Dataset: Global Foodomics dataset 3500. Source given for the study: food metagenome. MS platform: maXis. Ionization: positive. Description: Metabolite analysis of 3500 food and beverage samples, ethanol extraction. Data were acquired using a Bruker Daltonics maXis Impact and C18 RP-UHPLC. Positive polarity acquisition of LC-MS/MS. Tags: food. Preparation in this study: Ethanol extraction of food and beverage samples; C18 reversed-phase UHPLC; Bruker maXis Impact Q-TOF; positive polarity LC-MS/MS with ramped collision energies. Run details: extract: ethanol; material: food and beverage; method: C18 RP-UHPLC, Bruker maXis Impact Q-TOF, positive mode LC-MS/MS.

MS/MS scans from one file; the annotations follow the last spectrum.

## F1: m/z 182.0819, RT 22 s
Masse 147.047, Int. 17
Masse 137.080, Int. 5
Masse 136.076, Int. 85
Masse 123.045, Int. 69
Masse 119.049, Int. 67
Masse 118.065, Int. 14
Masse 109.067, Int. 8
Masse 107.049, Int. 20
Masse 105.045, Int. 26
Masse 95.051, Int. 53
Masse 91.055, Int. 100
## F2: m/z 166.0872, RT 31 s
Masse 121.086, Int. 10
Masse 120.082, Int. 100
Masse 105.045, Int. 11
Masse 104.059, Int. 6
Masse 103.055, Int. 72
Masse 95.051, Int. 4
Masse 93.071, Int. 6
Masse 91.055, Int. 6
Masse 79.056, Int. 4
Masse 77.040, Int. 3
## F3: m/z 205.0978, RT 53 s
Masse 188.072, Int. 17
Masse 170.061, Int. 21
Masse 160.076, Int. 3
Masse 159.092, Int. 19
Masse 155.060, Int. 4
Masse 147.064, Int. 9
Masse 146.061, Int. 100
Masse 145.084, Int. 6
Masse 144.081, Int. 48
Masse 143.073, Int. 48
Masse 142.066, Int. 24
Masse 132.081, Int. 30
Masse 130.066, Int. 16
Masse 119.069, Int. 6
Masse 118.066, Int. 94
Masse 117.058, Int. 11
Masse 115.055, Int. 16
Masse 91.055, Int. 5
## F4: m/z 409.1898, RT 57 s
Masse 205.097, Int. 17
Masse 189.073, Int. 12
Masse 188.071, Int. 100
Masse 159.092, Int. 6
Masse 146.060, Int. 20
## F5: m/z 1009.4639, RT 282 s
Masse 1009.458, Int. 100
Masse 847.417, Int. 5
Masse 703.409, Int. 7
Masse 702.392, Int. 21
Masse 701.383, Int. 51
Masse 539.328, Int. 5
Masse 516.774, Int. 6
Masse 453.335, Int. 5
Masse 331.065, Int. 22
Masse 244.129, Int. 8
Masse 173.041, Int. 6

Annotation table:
F1 (182.0819): Tyrosine, C9H11NO3, [M+H]+, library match (level 2). SMILES NC(Cc1ccc(O)cc1)C(=O)O No standard was run, so an isomer is possible.
Fragment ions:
- 91.055 C7H7+ benzyl/tropylium
- 107.049 C7H7O+ hydroxybenzyl
- 118.065 C8H8N+ (CH2O2 + H2O lost)
- 119.049 C8H7O+ (CH5NO2 lost)
- 123.045 C7H7O2+ (C2H5NO lost)
- 136.076 C8H10NO+ tyrosine immonium
F2 (166.0872): Level 2: Phenylalanine | C9H11NO2 | [M+H]+ | C(c1ccccc1)C(N)C(=O)O.
Fragment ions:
- 91.055 C7H7+ benzyl/tropylium
- 93.071 C7H9+ (*Cc1ccccc1)
- 103.055 C8H7+ (CH5NO2 lost)
- 120.082 C8H10N+ phenylalanine immonium
F3 (205.0978): Tryptophan, C11H12N2O2, [M+H]+, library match (level 2). SMILES NC(Cc1c[nH]c2ccccc12)C(=O)O. (Indoles and derivatives).
Fragment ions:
- 91.055 C7H7+ (C4H6N2O2 lost)
- 115.055 C9H7+ (C2H6N2O2 lost)
- 117.058 C8H7N+•
- 118.066 C8H8N+ (*c1c[nH]c2ccccc12)
- 130.066 C9H8N+ indolylmethyl (quinolinium)
- 132.081 C9H10N+ (*Cc1c[nH]c2ccccc12)
- 142.066 C10H8N+ (CH5NO2 lost)
- 143.073 C10H9N+•
- 144.081 C10H10N+ (CH3NO2 lost)
- 146.061 C9H8NO+ (C2H5NO lost)
- 159.092 C10H11N2+ tryptophan immonium
- 170.061 C11H8NO+ (H2O + NH3 lost)
- 188.072 C11H10NO2+ (NH3 lost)
F4 (409.1898): Ion formula C22H25N4O4+; adduct and structure open. Class: Indoles and derivatives.
Candidates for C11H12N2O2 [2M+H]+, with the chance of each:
- Tryptophan, NC(Cc1c[nH]c2ccccc12)C(=O)O, p=30%
- none of these, p=70%
Fragment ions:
- 146.060 C9H8NO+
- 159.092 C10H11N2+
- 188.071 C11H10NO2+
- 205.097 C11H13N2O2+
F5 (1009.4639): No confident match or formula.
